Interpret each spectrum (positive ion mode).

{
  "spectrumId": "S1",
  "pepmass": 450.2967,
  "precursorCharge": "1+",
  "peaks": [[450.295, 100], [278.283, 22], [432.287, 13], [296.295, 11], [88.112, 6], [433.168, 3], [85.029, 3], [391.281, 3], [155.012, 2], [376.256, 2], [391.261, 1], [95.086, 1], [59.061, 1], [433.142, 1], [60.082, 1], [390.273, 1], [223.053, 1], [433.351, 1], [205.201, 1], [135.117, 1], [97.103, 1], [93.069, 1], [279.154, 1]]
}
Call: Tentative composition C22H45NO6P+. It comes off at 112 s.
Peak formulas, by exact mass: 450.295: C22H45NO6P+ (precursor); 432.287: C22H43NO5P+ loss of H2O; 391.261: C20H40O5P+ loss of C2H5NO; 296.295: C19H38NO+; 278.283: C19H36N+; 223.053: C11H12O3P+; 95.086: C7H11+; 88.112: C5H14N+; 85.029: C4H5O2+

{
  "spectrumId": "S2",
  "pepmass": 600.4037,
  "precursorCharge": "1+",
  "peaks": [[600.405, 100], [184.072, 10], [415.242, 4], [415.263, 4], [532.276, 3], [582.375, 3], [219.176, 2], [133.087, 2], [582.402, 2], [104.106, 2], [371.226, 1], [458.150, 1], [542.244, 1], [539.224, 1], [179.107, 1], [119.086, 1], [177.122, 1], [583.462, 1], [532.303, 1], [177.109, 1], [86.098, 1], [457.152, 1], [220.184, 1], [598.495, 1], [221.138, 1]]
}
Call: Level 3: LPC 24:4 | C32H58NO7P | [M+H]+. It comes off at 155 s.
Peak formulas, by exact mass: 600.405: C32H59NO7P+ (precursor); 415.263: C22H40O5P+; 184.072: C9H12O4+•; 179.107: C11H15O2+; 119.086: C9H11+

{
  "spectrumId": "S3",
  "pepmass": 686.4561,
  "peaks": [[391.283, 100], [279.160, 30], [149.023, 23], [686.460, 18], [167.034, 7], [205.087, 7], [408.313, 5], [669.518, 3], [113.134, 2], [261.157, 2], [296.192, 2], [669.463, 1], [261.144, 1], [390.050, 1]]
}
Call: No confident match or formula. It comes off at 171 s.

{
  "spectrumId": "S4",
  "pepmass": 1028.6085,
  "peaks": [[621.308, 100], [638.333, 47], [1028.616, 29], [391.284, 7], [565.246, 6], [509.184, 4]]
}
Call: No confident match or formula. It comes off at 293 s.

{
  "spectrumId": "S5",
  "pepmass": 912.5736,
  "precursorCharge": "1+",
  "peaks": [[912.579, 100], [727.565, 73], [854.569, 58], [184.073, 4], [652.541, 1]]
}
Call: Ion C52H83NO10P+, likely [M+H]+ of C52H82NO10P; structure open. Class: Glycerophospholipids. It comes off at 350 s.
Peak formulas, by exact mass: 912.579: C52H83NO10P+ (precursor); 854.569: C50H81NO8P+ loss of C2H2O2; 184.073: C5H15NO4P+

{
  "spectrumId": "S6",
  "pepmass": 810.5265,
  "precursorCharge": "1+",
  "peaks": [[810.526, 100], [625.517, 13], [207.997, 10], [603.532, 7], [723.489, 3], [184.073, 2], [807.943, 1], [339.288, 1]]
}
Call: [M+Na]+ of PS 36:2, C42H78NO10P. This ion alone may not settle the call. It comes off at 365 s.
Peak formulas, by exact mass: 810.526: C42H78NNaO10P+ (precursor); 207.997: C3H8NNaO6P+

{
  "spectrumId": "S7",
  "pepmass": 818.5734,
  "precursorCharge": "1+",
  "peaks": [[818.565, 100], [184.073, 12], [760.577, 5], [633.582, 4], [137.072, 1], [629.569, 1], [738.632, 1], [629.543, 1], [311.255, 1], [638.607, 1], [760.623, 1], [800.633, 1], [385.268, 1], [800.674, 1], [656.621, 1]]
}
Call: Formula only (level 4): ion C47H81NO8P+; adduct uncertain. It comes off at 368 s.
Peak formulas, by exact mass: 818.565: C47H81NO8P+ (precursor); 760.577: C46H81O6P+•; 633.582: C41H77O4+; 184.073: C5H15NO4P+

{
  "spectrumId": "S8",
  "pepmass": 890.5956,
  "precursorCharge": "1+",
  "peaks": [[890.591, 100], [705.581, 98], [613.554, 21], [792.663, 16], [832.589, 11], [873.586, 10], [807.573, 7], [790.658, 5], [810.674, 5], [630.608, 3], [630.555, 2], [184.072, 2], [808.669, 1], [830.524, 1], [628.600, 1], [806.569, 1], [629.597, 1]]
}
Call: [M+H]+ of PS 44:7, C50H84NO10P. It comes off at 376 s.
Peak formulas, by exact mass: 890.591: C50H85NO10P+ (precursor); 613.554: C41H73O3+

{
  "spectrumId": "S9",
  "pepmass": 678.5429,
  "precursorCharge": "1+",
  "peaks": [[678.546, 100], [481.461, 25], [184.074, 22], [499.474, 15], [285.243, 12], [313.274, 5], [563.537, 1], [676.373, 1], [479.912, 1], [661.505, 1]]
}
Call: Lipid: PC O-29:0 (C37H76NO7P, [M+H]+). It comes off at 376 s.
Peak formulas, by exact mass: 678.546: C37H77NO7P+ (precursor); 499.474: C31H63O4+; 481.461: C31H61O3+; 313.274: C19H37O3+; 285.243: C17H33O3+; 184.074: C5H15NO4P+

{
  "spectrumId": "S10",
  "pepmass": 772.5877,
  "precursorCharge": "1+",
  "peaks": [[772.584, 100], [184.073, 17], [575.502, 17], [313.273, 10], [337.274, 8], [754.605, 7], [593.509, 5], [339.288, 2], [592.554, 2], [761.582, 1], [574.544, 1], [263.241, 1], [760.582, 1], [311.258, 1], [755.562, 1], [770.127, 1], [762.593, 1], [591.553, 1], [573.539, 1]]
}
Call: Precursor ion composition C43H83NO8P+; no structure assigned. It comes off at 405 s.
Peak formulas, by exact mass: 772.584: C43H83NO8P+ (precursor); 575.502: C37H67O4+; 339.288: C21H39O3+; 337.274: C21H37O3+; 313.273: C19H37O3+; 311.258: C19H35O3+; 184.073: C5H15NO4P+

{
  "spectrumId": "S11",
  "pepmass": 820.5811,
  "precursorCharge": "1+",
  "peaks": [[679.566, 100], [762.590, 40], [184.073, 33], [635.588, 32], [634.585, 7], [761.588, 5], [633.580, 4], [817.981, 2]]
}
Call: The ion is C47H83NO8P+. It comes off at 426 s.
Peak formulas, by exact mass: 679.566: C45H75O4+; 633.580: C41H77O4+; 184.073: C5H15NO4P+

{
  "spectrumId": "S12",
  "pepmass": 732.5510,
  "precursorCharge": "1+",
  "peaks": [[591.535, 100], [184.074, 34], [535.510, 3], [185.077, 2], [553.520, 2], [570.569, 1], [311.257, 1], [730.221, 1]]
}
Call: The ion is C40H79NO8P+. Class: Glycerophospholipids. It comes off at 428 s.
Peak formulas, by exact mass: 591.535: C38H71O4+; 184.074: C5H15NO4P+

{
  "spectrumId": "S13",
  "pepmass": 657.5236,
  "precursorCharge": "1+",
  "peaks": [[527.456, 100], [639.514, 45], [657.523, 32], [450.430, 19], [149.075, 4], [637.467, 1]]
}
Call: Ion C37H73N2O5S+, likely [M+H]+ of C37H72N2O5S; structure open. It comes off at 434 s.
Peak formulas, by exact mass: 657.523: C37H73N2O5S+ (precursor); 639.514: C37H71N2O4S+ loss of H2O; 527.456: C34H59N2O2+; 450.430: C29H56NO2+; 149.075: C5H13N2OS+
Possible structures for C37H72N2O5S [M+H]+ (probability): CCCCCCCCCCCCCCCCCCCCCCCCCC(=O)SCCNC(=O)CCNC(=O)C(O)C(C)(C)CO (in silico), p=0.12; not listed, p=0.88

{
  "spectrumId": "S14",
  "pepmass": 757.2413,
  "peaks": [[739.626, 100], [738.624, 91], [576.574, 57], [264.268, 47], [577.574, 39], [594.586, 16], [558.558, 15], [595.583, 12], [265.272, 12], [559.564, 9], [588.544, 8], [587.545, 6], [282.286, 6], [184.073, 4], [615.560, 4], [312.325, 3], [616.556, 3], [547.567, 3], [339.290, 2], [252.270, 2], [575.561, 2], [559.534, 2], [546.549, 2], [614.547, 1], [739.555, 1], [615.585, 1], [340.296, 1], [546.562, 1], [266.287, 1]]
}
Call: Not annotated. It comes off at 438 s.

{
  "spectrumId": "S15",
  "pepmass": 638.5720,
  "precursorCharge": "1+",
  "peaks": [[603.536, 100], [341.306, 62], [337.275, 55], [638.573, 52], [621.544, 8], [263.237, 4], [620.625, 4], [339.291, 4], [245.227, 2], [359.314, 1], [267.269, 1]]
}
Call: [M+NH4]+ of DG 18:0_18:2, C39H72O5 (rule-based lipid annotation). It comes off at 490 s.
Peak formulas, by exact mass: 638.573: C39H76NO5+ (precursor); 621.544: C39H73O5+ loss of NH3; 603.536: C39H71O4+ loss of H2O + NH3; 341.306: C21H41O3+; 337.275: C21H37O3+; 263.237: C18H31O+

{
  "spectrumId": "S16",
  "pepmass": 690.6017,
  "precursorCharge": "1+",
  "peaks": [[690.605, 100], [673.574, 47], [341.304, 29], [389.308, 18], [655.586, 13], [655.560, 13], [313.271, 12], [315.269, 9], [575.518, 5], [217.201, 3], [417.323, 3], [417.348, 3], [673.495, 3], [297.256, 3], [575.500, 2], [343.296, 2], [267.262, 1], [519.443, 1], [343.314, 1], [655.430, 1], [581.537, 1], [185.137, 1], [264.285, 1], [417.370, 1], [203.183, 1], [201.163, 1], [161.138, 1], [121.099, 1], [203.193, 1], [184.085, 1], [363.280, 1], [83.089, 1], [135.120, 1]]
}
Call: The ion is C43H80NO5+. It comes off at 502 s.
Peak formulas, by exact mass: 690.605: C43H80NO5+ (precursor); 673.574: C43H77O5+ loss of NH3; 655.586: C43H77NO3+•; 575.518: C41H67O+; 575.500: C37H67O4+; 341.304: C21H41O3+; 315.269: C22H35O+; 297.256: C22H33+

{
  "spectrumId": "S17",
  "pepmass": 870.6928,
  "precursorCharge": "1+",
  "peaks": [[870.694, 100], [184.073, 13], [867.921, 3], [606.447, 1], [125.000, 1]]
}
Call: Ion C50H97NO8P+, likely [M+H]+ of C50H96NO8P; structure open. Class: Glycerophospholipids. It comes off at 516 s.
Peak formulas, by exact mass: 870.694: C50H97NO8P+ (precursor); 606.447: C32H65NO7P+; 184.073: C5H15NO4P+; 125.000: C2H6O4P+

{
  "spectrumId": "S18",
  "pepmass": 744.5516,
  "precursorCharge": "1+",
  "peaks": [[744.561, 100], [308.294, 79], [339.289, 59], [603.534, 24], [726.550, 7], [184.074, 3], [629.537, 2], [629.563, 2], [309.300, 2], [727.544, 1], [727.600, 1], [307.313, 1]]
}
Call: Fragments are those of a phosphatidylethanolamine. Mass fits PE 36:2, C41H78NO8P, as [M+H]+. It comes off at 538 s.
Peak formulas, by exact mass: 744.561: C41H79NO8P+ (precursor); 603.534: C39H71O4+; 339.289: C21H39O3+; 308.294: C20H38NO+

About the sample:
Species: Mus musculus
Study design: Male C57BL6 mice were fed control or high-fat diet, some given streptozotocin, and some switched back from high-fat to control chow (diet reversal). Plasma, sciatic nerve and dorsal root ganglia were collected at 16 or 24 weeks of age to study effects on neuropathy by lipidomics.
Material: sciatic nerve
Strain: C57BL/6
Time: 24 weeks of age
Treatment: high-fat diet, diet reversed to control
Title: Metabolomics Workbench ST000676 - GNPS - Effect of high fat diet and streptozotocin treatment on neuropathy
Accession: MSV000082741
